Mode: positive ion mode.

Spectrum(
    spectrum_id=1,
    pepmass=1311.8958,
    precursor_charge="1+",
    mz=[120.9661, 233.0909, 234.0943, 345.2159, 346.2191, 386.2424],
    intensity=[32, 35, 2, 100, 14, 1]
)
Unassigned. It comes off at 324 s.

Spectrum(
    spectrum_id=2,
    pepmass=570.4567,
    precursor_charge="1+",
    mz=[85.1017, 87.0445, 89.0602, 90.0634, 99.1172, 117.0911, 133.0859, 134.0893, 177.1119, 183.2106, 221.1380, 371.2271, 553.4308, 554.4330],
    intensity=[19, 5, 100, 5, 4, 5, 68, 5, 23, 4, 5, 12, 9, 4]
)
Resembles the [M+NH4]+ spectrum of Polidocanol (CCCCCCCCCCCCOCCOCCOCCOCCOCCOCCOCCOCCOCCO, m/z 600.4681); the precursor differs by -CH2O. (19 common, 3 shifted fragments) Ion C29H64NO9+, neutral C29H60O9. The link is tentative. It comes off at 336 s.

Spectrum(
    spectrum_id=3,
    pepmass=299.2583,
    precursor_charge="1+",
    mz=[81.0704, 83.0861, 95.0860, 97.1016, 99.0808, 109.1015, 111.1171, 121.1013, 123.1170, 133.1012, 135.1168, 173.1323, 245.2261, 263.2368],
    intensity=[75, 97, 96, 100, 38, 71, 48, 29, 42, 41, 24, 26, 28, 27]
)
Ion formula C18H35O3+; adduct and structure open. Estimated probability 1.00. It comes off at 330 s.

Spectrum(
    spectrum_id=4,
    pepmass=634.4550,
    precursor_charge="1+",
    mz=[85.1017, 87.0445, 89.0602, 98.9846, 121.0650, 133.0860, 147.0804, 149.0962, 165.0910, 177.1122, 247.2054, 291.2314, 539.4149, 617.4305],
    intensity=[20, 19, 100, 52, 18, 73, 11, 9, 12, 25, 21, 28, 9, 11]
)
Nonoxynol-9, CCCCCCCCCc1ccc(OCCOCCOCCOCCOCCOCCOCCOCCOCCO)cc1 or a close isomer (C33H60O10, [M+NH4]+). Estimated probability 0.96. It comes off at 327 s.
Ranked candidates for C33H60O10 [M+NH4]+: Nonoxynol-9, CCCCCCCCCc1ccc(OCCOCCOCCOCCOCCOCCOCCOCCOCCO)cc1, p=0.29; CCC(C)CC(C)(CC)c1ccc(OCCOCCOCCOCCOCCOCCOCCOCCOCCO)cc1, p=0.10; CCC(C)CCC(CC)c1ccc(OCCOCCOCCOCCOCCOCCOCCOCCOCCO)cc1, p=0.05; CCCCCCCCCc1ccccc1OCCOCCOCCOCCOCCOCCOCCOCCOCCO, p=0.05; CCCCCCC(C)(C)c1ccc(OCCOCCOCCOCCOCCOCCOCCOCCOCCO)cc1, p=0.04; not listed, p=0.47

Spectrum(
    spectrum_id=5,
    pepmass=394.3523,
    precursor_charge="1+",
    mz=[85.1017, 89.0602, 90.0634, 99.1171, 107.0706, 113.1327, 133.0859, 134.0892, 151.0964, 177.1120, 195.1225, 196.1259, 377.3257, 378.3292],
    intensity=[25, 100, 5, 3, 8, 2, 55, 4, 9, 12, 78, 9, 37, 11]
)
C21H48NO5+; most likely C21H44O5 as [M+NH4]+. No structure assigned. Estimated probability 0.97. It comes off at 337 s.
Ranked candidates for C21H44O5 [M+NH4]+: 2-[2-[2-(2-tridecoxyethoxy)ethoxy]ethoxy]ethanol, CCCCCCCCCCCCCOCCOCCOCCOCCO, p=0.30; 2-[2-[2-[2-(11-methyldodecoxy)ethoxy]ethoxy]ethoxy]ethanol, CC(C)CCCCCCCCCCOCCOCCOCCOCCO, p=0.05; not listed, p=0.65

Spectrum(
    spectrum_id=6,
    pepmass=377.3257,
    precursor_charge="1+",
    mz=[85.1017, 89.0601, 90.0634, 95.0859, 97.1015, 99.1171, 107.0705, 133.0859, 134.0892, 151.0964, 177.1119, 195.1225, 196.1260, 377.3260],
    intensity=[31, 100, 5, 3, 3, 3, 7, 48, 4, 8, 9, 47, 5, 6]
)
Ion formula C21H45O5+; adduct and structure open. Class: Organooxygen compounds. Estimated probability 1.00. Possibly an in-source product of scan 5. It comes off at 335 s.

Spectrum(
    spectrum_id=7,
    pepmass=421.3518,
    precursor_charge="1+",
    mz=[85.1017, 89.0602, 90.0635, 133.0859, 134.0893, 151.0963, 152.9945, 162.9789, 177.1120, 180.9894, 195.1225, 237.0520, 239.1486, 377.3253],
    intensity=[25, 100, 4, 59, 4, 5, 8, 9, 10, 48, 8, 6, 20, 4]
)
C23H49O6+; most likely C23H48O6 as [M+H]+. No structure assigned. Class: Organooxygen compounds. Estimated probability 0.99. It comes off at 336 s.
Ranked candidates for C23H48O6 [M+H]+: 2-[2-[2-[2-(2-tridecoxyethoxy)ethoxy]ethoxy]ethoxy]ethanol, CCCCCCCCCCCCCOCCOCCOCCOCCOCCO, p=0.30; not listed, p=0.70

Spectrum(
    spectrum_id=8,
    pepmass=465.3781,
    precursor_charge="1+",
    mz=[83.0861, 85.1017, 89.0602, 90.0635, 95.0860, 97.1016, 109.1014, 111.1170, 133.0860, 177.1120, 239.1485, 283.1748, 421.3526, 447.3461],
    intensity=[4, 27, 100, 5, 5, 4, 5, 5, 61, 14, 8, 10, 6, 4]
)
C25H53O7+; most likely C25H52O7 as [M+H]+. No structure assigned. Class: Organooxygen compounds. Estimated probability 0.99. It comes off at 333 s.
Ranked candidates for C25H52O7 [M+H]+: CCCCCCCCCCCCCOCCOCCOCCOCCOCCOCCO, p=0.30; CC(C)CCCCCCCCCCOCCOCCOCCOCCOCCOCCO, p=0.05; not listed, p=0.65

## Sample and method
Study organism: Bike
Mass spectrometer: Q Exactive
Study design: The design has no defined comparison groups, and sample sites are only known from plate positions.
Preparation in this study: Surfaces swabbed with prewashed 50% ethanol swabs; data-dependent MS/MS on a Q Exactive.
Material: swab of bike, helmet or lock surface
Extract: 50% ethanol swab
Setting: bike and helmet surfaces
Project: Wide MS Course Human Habitat Group 1
Accession: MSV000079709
